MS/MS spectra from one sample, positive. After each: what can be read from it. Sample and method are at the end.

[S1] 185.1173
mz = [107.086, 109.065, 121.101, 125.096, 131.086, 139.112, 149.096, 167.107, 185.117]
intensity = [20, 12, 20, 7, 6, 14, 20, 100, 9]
ion = ["C8H11+ loss of C2H6O3", "C7H9O+ loss of C3H8O2", "", "C8H13O+ loss of C2H4O2", "C10H11+ loss of 3 H2O", "C9H15O+ loss of CH2O2", "C10H13O+ loss of 2 H2O", "C10H15O2+ loss of H2O", "C10H17O3+ (precursor)"]
What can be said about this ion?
Ion C10H17O3+, likely [M+H]+ of C10H16O3; structure open. Eluted at 4.4 min.

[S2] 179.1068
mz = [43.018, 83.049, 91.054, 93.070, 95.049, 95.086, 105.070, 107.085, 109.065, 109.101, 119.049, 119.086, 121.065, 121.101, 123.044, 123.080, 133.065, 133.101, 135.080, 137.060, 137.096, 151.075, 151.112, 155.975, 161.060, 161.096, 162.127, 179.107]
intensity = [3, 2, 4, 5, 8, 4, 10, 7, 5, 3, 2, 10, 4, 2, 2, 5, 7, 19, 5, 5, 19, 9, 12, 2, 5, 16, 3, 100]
ion = ["C2H3O+", "C5H7O+ loss of C6H8O", "C7H7+ loss of C4H8O2", "C7H9+ loss of C4H6O2", "C6H7O+ loss of C5H8O", "C7H11+ loss of C4H4O2", "C8H9+ loss of C3H6O2", "C8H11+ loss of C3H4O2", "C7H9O+ loss of C4H6O", "C8H13+ loss of C3H2O2", "C8H7O+ loss of C3H8O", "C9H11+ loss of C2H4O2", "C8H9O+ loss of C3H6O", "", "C7H7O2+ loss of C4H8", "", "C9H9O+ loss of C2H6O", "C10H13+ loss of CH2O2", "C9H11O+ loss of C2H4O", "C8H9O2+ loss of C3H6", "C9H13O+ loss of C2H2O", "C9H11O2+ loss of C2H4", "C10H15O+ loss of CO", "", "", "C11H13O+ loss of H2O", "", "C11H15O2+ (precursor)"]
What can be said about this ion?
Composition C11H15O2+; not identified further. Likely class: Organooxygen compounds. Eluted at 4.4 min.

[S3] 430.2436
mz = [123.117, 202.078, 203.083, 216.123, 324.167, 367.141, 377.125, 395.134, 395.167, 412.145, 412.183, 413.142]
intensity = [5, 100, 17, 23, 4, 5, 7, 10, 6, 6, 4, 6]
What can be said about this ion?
No annotation. Eluted at 4.5 min.

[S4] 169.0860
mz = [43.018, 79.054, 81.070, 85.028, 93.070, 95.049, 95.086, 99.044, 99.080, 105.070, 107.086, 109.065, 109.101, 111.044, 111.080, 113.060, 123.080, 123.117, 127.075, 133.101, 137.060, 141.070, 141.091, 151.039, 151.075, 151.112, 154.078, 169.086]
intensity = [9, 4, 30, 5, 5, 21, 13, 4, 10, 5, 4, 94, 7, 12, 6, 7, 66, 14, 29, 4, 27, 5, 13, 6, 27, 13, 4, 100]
ion = ["C2H3O+", "C6H7+ loss of C3H6O3", "C6H9+ loss of C3H4O3", "C4H5O2+ loss of C5H8O", "C7H9+ loss of C2H4O3", "C6H7O+ loss of C3H6O2", "C7H11+ loss of C2H2O3", "C5H7O2+ loss of C4H6O", "C6H11O+ loss of C3H2O2", "C8H9+ loss of CH2O2 + H2O", "C8H11+ loss of CH2O3", "C7H9O+ loss of C2H4O2", "", "C6H7O2+ loss of C3H6O", "C7H11O+ loss of C2H2O2", "C6H9O2+ loss of C3H4O", "", "", "C7H11O2+ loss of C2H2O", "", "C8H9O2+ loss of CH4O", "", "C8H13O2+ loss of CO", "", "C9H11O2+ loss of H2O", "", "", "C9H13O3+ (precursor)"]
Identity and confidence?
Ion C9H13O3+, likely [M+H]+ of C9H12O3; structure open. Eluted at 4.5 min.
Structure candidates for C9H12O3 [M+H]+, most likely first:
- 3-methyl-2-(3-oxobutyl)-2H-furan-5-one, CC(=O)CCC1OC(=O)C=C1C (27%)
- 3,5-dimethyl-5-(2-oxopropyl)furan-2-one, CC(=O)CC1(C)C=C(C)C(=O)O1 (14%)
- CC(=O)CCC1=C(C)COC1=O (in silico) (5%)
- none of these (54%)

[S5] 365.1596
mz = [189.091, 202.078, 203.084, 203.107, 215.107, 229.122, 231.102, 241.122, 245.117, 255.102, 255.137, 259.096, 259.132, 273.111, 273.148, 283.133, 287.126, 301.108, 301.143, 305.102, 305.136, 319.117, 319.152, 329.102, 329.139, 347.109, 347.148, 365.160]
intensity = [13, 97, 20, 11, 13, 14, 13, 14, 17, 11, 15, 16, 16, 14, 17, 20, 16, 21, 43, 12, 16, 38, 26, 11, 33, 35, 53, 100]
ion = ["C12H13O2+", "", "", "C13H15O2+", "C14H15O2+", "C15H17O2+", "C14H15O3+", "C16H17O2+", "C15H17O3+", "C16H15O3+", "C17H19O2+", "C15H15O4+", "C16H19O3+", "C16H17O4+ loss of C3H8O3", "C17H21O3+ loss of C2H4O4", "C18H19O3+ loss of CH6O4", "", "C17H17O5+ loss of C2H8O2", "C18H21O4+ loss of CH2O2 + H2O", "C16H17O6+ loss of C3H8O", "", "C17H19O6+ loss of C2H6O", "", "", "C19H21O5+ loss of 2 H2O", "", "", "C19H25O7+ (precursor)"]
Which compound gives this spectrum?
Ion C19H25O7+, likely [M+H]+ of C19H24O7; structure open. Eluted at 4.5 min.

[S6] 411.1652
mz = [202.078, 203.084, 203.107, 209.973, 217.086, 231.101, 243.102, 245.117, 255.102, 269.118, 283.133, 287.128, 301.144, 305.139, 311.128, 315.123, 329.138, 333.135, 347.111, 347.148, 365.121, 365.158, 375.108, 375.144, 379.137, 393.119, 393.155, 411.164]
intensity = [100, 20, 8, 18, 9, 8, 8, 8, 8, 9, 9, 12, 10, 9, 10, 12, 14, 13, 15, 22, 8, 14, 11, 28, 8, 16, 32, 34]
ion = ["", "", "C13H15O2+", "", "C13H13O3+", "C14H15O3+", "C15H15O3+", "C15H17O3+", "", "C17H17O3+", "C18H19O3+", "C17H19O4+", "C18H21O4+", "C17H21O5+", "C19H19O4+", "C18H19O5+ loss of C2H8O4", "C19H21O5+ loss of CH6O4", "", "", "", "", "", "", "C20H23O7+ loss of 2 H2O", "", "", "C20H25O8+ loss of H2O", "C20H27O9+ (precursor)"]
What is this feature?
Ion C20H27O9+, likely [M+H]+ of C20H26O9; structure open. Eluted at 4.5 min.

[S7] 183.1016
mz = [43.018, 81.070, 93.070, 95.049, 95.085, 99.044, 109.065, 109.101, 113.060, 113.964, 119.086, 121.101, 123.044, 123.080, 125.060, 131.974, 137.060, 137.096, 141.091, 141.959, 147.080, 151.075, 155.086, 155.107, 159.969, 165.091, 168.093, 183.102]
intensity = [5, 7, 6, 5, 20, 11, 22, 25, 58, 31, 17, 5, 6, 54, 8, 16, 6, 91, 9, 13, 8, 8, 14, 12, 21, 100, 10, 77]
ion = ["C2H3O+", "C6H9+", "C7H9+ loss of C3H6O3", "C6H7O+ loss of C4H8O2", "C7H11+ loss of C3H4O3", "C5H7O2+ loss of C5H8O", "C7H9O+ loss of C3H6O2", "C8H13+ loss of C2H2O3", "C6H9O2+ loss of C4H6O", "", "C9H11+ loss of CH2O2 + H2O", "", "C7H7O2+ loss of C3H8O", "", "C7H9O2+ loss of C3H6O", "", "C8H9O2+ loss of C2H6O", "C9H13O+ loss of CH2O2", "C8H13O2+ loss of C2H2O", "", "C10H11O+ loss of 2 H2O", "C9H11O2+ loss of CH4O", "", "C9H15O2+ loss of CO", "", "C10H13O2+ loss of H2O", "", "C10H15O3+ (precursor)"]
What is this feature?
Composition C10H15O3+; not identified further. Eluted at 4.5 min.

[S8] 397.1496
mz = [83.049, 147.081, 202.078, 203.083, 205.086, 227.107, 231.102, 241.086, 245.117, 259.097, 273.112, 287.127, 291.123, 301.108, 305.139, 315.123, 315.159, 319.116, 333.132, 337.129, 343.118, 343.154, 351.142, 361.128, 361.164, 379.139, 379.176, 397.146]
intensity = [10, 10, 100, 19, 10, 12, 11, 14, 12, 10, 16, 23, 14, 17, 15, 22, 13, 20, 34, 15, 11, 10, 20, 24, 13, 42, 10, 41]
ion = ["C5H7O+", "C10H11O+", "", "", "C12H13O3+", "C15H15O2+", "C14H15O3+", "", "C15H17O3+", "C15H15O4+", "C16H17O4+", "", "C16H19O5+", "C17H17O5+ loss of C2H8O4", "C17H21O5+ loss of C2H4O4", "C18H19O5+ loss of CH6O4", "", "", "", "C17H21O7+ loss of C2H4O2", "C19H19O6+ loss of 3 H2O", "", "", "C19H21O7+ loss of 2 H2O", "", "C19H23O8+ loss of H2O", "", "C19H25O9+ (precursor)"]
Best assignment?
Composition C19H25O9+; not identified further. Eluted at 4.5 min.

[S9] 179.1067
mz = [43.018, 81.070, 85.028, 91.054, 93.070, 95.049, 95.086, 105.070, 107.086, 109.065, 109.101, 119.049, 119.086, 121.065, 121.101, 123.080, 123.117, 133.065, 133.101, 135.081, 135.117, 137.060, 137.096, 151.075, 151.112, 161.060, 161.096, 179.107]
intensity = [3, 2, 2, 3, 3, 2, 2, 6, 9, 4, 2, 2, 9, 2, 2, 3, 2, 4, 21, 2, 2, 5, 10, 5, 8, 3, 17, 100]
ion = ["C2H3O+", "C6H9+ loss of C5H6O2", "C4H5O2+ loss of C7H10", "C7H7+ loss of C4H8O2", "C7H9+ loss of C4H6O2", "C6H7O+ loss of C5H8O", "C7H11+ loss of C4H4O2", "C8H9+ loss of C3H6O2", "C8H11+ loss of C3H4O2", "C7H9O+ loss of C4H6O", "C8H13+ loss of C3H2O2", "C8H7O+ loss of C3H8O", "C9H11+ loss of C2H4O2", "C8H9O+ loss of C3H6O", "", "", "C9H15+ loss of C2O2", "C9H9O+ loss of C2H6O", "C10H13+ loss of CH2O2", "C9H11O+ loss of C2H4O", "C10H15+ loss of CO2", "C8H9O2+ loss of C3H6", "C9H13O+ loss of C2H2O", "C9H11O2+ loss of C2H4", "C10H15O+ loss of CO", "", "C11H13O+ loss of H2O", "C11H15O2+ (precursor)"]
Identity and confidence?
Composition C11H15O2+; not identified further. Eluted at 4.5 min.

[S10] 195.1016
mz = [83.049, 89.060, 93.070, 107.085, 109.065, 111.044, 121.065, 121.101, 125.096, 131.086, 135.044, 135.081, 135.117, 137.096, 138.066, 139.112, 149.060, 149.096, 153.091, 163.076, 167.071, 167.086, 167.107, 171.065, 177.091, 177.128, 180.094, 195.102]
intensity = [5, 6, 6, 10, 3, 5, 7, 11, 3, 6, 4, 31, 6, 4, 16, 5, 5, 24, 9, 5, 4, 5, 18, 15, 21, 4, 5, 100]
ion = ["C5H7O+", "", "C7H9+", "C8H11+ loss of C3H4O3", "C7H9O+ loss of C4H6O2", "C6H7O2+ loss of C5H8O", "C8H9O+ loss of C3H6O2", "", "C8H13O+ loss of C3H2O2", "C10H11+ loss of CH2O2 + H2O", "C8H7O2+ loss of C3H8O", "C9H11O+ loss of C2H4O2", "", "C9H13O+ loss of C2H2O2", "", "C9H15O+ loss of C2O2", "C9H9O2+ loss of C2H6O", "C10H13O+ loss of CH2O2", "C9H13O2+ loss of C2H2O", "C10H11O2+ loss of CH4O", "C9H11O3+ loss of C2H4", "", "C10H15O2+ loss of CO", "", "C11H13O2+ loss of H2O", "", "", "C11H15O3+ (precursor)"]
What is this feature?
Composition C11H15O3+; not identified further. Eluted at 4.6 min.

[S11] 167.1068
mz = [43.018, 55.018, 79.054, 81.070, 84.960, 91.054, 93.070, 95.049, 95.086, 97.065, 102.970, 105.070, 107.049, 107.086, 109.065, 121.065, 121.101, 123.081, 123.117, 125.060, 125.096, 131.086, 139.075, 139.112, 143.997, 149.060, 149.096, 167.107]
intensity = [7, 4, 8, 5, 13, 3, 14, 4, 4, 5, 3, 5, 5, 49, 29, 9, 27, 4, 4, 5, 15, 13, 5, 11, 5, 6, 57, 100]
ion = ["C2H3O+", "C3H3O+", "C6H7+ loss of C4H8O2", "C6H9+ loss of C4H6O2", "", "C7H7+ loss of C3H8O2", "C7H9+ loss of C3H6O2", "C6H7O+ loss of C4H8O", "C7H11+ loss of C3H4O2", "C6H9O+ loss of C4H6O", "", "C8H9+ loss of C2H6O2", "C7H7O+ loss of C3H8O", "C8H11+ loss of C2H4O2", "C7H9O+ loss of C3H6O", "C8H9O+ loss of C2H6O", "", "", "C9H15+ loss of CO2", "C7H9O2+ loss of C3H6", "C8H13O+ loss of C2H2O", "C10H11+ loss of 2 H2O", "C8H11O2+ loss of C2H4", "C9H15O+ loss of CO", "", "", "C10H13O+ loss of H2O", "C10H15O2+ (precursor)"]
Best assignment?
Composition C10H15O2+; not identified further. Possibly an in-source product of S10. Eluted at 4.6 min.

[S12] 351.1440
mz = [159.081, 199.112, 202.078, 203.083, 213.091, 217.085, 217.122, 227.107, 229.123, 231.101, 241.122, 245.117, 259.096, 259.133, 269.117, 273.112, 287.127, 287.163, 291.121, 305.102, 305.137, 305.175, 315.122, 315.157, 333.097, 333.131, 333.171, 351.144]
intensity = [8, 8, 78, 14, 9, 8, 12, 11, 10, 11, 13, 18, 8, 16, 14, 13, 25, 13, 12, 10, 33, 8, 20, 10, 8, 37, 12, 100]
ion = ["C11H11O+", "C14H15O+", "", "", "C14H13O2+", "C13H13O3+", "C14H17O2+", "C15H15O2+", "C15H17O2+", "C14H15O3+", "C16H17O2+", "C15H17O3+", "C15H15O4+ loss of C3H8O3", "C16H19O3+ loss of C2H4O4", "C17H17O3+ loss of CH6O4", "C16H17O4+ loss of C2H6O3", "C17H19O4+ loss of CH2O2 + H2O", "", "", "C16H17O6+ loss of C2H6O", "", "", "C18H19O5+ loss of 2 H2O", "", "", "", "", "C18H23O7+ (precursor)"]
Identity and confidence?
Ion C18H23O7+, likely [M+H]+ of C18H22O7; structure open. Eluted at 4.6 min.

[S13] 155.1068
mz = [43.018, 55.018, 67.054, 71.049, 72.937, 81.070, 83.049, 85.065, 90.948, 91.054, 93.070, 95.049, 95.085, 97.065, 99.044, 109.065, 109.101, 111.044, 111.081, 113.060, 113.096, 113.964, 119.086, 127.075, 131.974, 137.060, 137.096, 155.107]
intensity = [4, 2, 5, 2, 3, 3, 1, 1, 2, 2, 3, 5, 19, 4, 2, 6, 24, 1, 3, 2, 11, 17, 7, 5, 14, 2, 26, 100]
ion = ["C2H3O+", "C3H3O+", "C5H7+ loss of C4H8O2", "C4H7O+ loss of C5H8O", "", "C6H9+ loss of C3H6O2", "C5H7O+ loss of C4H8O", "C5H9O+ loss of C4H6O", "", "C7H7+ loss of C2H8O2", "C7H9+ loss of C2H6O2", "C6H7O+ loss of C3H8O", "C7H11+ loss of C2H4O2", "C6H9O+ loss of C3H6O", "C5H7O2+ loss of C4H8", "C7H9O+ loss of C2H6O", "C8H13+ loss of CH2O2", "C6H7O2+ loss of C3H8", "C7H11O+ loss of C2H4O", "C6H9O2+ loss of C3H6", "C7H13O+ loss of C2H2O", "", "C9H11+ loss of 2 H2O", "C7H11O2+ loss of C2H4", "", "", "C9H13O+ loss of H2O", "C9H15O2+ (precursor)"]
Which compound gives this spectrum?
Composition C9H15O2+; not identified further. Eluted at 4.6 min.

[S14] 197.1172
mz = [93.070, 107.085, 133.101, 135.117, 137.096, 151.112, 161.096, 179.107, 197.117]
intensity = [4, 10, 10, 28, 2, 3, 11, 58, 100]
ion = ["C7H9+", "C8H11+ loss of C3H6O3", "C10H13+ loss of CH2O2 + H2O", "C10H15+ loss of CH2O3", "C9H13O+ loss of C2H4O2", "C10H15O+ loss of CH2O2", "C11H13O+ loss of 2 H2O", "C11H15O2+ loss of H2O", "C11H17O3+ (precursor)"]
Identity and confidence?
C11H16O3, seen as [M+H]+. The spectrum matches Loliolide, CC1(C)CC(O)CC2(C)OC(=O)C=C12 (MSI level 2). Belongs to Organoheterocyclic compounds > Benzofurans. Eluted at 4.6 min.

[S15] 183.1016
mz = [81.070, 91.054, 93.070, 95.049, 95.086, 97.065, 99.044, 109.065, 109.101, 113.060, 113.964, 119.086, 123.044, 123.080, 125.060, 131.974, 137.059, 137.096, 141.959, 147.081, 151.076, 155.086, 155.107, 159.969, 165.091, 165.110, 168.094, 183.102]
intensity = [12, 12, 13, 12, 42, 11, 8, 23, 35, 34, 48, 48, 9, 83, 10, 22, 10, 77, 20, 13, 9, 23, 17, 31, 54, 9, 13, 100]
ion = ["C6H9+", "C7H7+ loss of C3H8O3", "C7H9+ loss of C3H6O3", "C6H7O+ loss of C4H8O2", "C7H11+ loss of C3H4O3", "C6H9O+ loss of C4H6O2", "C5H7O2+ loss of C5H8O", "C7H9O+ loss of C3H6O2", "C8H13+ loss of C2H2O3", "C6H9O2+ loss of C4H6O", "", "C9H11+ loss of CH2O2 + H2O", "C7H7O2+ loss of C3H8O", "", "C7H9O2+ loss of C3H6O", "", "C8H9O2+ loss of C2H6O", "C9H13O+ loss of CH2O2", "", "C10H11O+ loss of 2 H2O", "C9H11O2+ loss of CH4O", "", "C9H15O2+ loss of CO", "", "C10H13O2+ loss of H2O", "", "", "C10H15O3+ (precursor)"]
Annotation?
Composition C10H15O3+; not identified further. Eluted at 4.6 min.

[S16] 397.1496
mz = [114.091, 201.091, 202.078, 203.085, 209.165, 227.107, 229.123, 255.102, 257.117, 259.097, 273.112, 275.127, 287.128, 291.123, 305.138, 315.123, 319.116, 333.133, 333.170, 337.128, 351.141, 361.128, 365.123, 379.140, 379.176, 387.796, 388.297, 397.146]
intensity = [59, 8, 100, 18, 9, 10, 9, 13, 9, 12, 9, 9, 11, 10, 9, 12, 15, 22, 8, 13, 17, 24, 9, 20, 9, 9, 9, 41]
ion = ["", "C13H13O2+", "", "", "", "C15H15O2+", "C15H17O2+", "C16H15O3+", "C16H17O3+", "C15H15O4+", "C16H17O4+", "C16H19O4+", "C17H19O4+", "C16H19O5+", "C17H21O5+ loss of C2H4O4", "C18H19O5+ loss of CH6O4", "", "C18H21O6+ loss of CH2O2 + H2O", "", "C17H21O7+ loss of C2H4O2", "", "C19H21O7+ loss of 2 H2O", "C18H21O8+ loss of CH4O", "C19H23O8+ loss of H2O", "", "", "", "C19H25O9+ (precursor)"]
Annotation?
Composition C19H25O9+; not identified further. Eluted at 4.6 min.

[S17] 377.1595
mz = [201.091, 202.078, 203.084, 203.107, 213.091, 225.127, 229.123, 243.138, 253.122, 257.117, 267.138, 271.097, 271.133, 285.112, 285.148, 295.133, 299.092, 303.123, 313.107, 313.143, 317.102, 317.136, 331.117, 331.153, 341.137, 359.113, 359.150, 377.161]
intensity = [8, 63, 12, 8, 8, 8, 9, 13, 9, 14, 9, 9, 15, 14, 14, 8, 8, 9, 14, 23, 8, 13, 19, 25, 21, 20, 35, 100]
ion = ["C13H13O2+", "", "", "C13H15O2+", "C14H13O2+", "C16H17O+", "C15H17O2+", "C16H19O2+", "C17H17O2+", "C16H17O3+", "C18H19O2+", "C16H15O4+", "C17H19O3+", "C17H17O4+ loss of C3H8O3", "C18H21O3+ loss of C2H4O4", "C19H19O3+ loss of CH6O4", "C17H15O5+ loss of C3H10O2", "C17H19O5+ loss of C3H6O2", "C18H17O5+ loss of C2H8O2", "C19H21O4+ loss of CH2O2 + H2O", "C17H17O6+ loss of C3H8O", "", "C18H19O6+ loss of C2H6O", "C19H23O5+ loss of CH2O2", "", "", "C20H23O6+ loss of H2O", "C20H25O7+ (precursor)"]
What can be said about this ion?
Composition C20H25O7+; not identified further. Eluted at 4.6 min.

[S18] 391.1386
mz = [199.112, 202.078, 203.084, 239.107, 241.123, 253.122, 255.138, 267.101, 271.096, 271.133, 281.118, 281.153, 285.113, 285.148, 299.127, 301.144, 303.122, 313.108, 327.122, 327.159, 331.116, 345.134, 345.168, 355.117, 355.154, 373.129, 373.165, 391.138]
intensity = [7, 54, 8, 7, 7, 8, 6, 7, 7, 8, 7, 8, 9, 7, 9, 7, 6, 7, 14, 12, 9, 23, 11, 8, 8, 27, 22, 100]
ion = ["C14H15O+", "", "", "C16H15O2+", "C16H17O2+", "C17H17O2+", "C17H19O2+", "C17H15O3+", "C16H15O4+", "C17H19O3+", "C18H17O3+", "", "C17H17O4+", "C18H21O3+", "C18H19O4+ loss of C2H4O4", "C18H21O4+ loss of C2H2O4", "C17H19O5+ loss of C3H4O3", "C18H17O5+ loss of C2H6O3", "C19H19O5+ loss of CH2O2 + H2O", "", "", "C19H21O6+ loss of CH2O2", "", "C20H19O6+ loss of 2 H2O", "", "C20H21O7+ loss of H2O", "", "C20H23O8+ (precursor)"]
Which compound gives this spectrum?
Composition C20H23O8+; not identified further. Eluted at 4.6 min.

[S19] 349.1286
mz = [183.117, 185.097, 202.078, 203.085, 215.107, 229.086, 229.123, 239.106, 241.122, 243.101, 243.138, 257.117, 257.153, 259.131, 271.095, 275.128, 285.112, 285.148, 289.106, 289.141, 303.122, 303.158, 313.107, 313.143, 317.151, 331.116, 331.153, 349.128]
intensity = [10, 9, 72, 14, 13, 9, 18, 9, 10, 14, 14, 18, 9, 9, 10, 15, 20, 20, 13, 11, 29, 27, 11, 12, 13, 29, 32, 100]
ion = ["C14H15+", "C13H13O+", "", "", "C14H15O2+", "C14H13O3+", "C15H17O2+", "C16H15O2+", "C16H17O2+", "C15H15O3+", "C16H19O2+", "C16H17O3+ loss of C2H4O4", "", "", "", "C16H19O4+ loss of C2H2O3", "C17H17O4+ loss of CH2O2 + H2O", "", "", "", "C17H19O5+ loss of CH2O2", "", "C18H17O5+ loss of 2 H2O", "", "", "", "", "C18H21O7+ (precursor)"]
Best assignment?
Composition C18H21O7+; not identified further. Eluted at 4.6 min.

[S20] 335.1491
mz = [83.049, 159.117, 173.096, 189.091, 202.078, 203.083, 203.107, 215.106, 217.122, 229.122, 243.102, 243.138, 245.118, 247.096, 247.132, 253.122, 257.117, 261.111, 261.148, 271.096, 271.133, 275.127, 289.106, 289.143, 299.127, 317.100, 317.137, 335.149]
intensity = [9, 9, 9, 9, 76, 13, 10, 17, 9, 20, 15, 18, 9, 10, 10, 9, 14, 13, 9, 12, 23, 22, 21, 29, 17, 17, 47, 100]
ion = ["C5H7O+", "C12H15+", "C12H13O+", "C12H13O2+", "", "", "C13H15O2+", "C14H15O2+", "C14H17O2+", "C15H17O2+", "C15H15O3+ loss of C3H8O3", "C16H19O2+ loss of C2H4O4", "C15H17O3+ loss of C3H6O3", "C14H15O4+ loss of C4H8O2", "C15H19O3+ loss of C3H4O3", "C17H17O2+ loss of CH6O4", "C16H17O3+ loss of C2H6O3", "C15H17O4+ loss of C3H6O2", "C16H21O3+ loss of C2H2O3", "C16H15O4+ loss of C2H8O2", "C17H19O3+ loss of CH2O2 + H2O", "C16H19O4+ loss of C2H4O2", "C16H17O5+ loss of C2H6O", "C17H21O4+ loss of CH2O2", "C18H19O4+ loss of 2 H2O", "", "", "C18H23O6+ (precursor)"]
What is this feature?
Composition C18H23O6+; not identified further. Eluted at 4.7 min.

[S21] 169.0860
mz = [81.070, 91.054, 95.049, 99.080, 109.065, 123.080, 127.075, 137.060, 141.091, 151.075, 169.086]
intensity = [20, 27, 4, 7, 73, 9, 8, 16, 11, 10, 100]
ion = ["C6H9+ loss of C3H4O3", "C7H7+ loss of C2H6O3", "C6H7O+ loss of C3H6O2", "C6H11O+ loss of C3H2O2", "C7H9O+ loss of C2H4O2", "", "C7H11O2+ loss of C2H2O", "C8H9O2+ loss of CH4O", "C8H13O2+ loss of CO", "C9H11O2+ loss of H2O", "C9H13O3+ (precursor)"]
What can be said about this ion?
Composition C9H13O3+; not identified further. Eluted at 4.7 min.

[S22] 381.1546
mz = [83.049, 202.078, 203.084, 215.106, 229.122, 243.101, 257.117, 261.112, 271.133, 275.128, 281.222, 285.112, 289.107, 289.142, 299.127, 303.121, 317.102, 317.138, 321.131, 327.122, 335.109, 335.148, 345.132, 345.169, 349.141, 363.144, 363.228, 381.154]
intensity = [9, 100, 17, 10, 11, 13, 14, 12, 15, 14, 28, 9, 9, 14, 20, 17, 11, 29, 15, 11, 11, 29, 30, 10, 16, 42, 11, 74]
ion = ["C5H7O+", "", "", "C14H15O2+", "C15H17O2+", "C15H15O3+", "C16H17O3+", "C15H17O4+", "C17H19O3+", "C16H19O4+", "", "C17H17O4+ loss of C2H8O4", "C16H17O5+ loss of C3H8O3", "", "C18H19O4+ loss of CH6O4", "", "C17H17O6+ loss of C2H8O2", "C18H21O5+ loss of CH2O2 + H2O", "", "C19H19O5+ loss of 3 H2O", "", "", "", "", "", "C19H23O7+ loss of H2O", "", "C19H25O8+ (precursor)"]
What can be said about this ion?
Ion C19H25O8+, likely [M+H]+ of C19H24O8; structure open. Eluted at 4.7 min.

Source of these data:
Listed for the study as a whole: Synechococcus, environmental samples
Instrument: Orbitrap Exploris 480
Study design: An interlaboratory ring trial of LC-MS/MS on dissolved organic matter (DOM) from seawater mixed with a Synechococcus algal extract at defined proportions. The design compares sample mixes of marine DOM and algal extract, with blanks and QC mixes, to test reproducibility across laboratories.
This injection: method: Pos mode, MS2, Orbitrap Exploris 480, C18; material: DOM extract with high algal extract (45 ug)
Data set: DOM Interlab Ring Trial LCMS - Lab 26
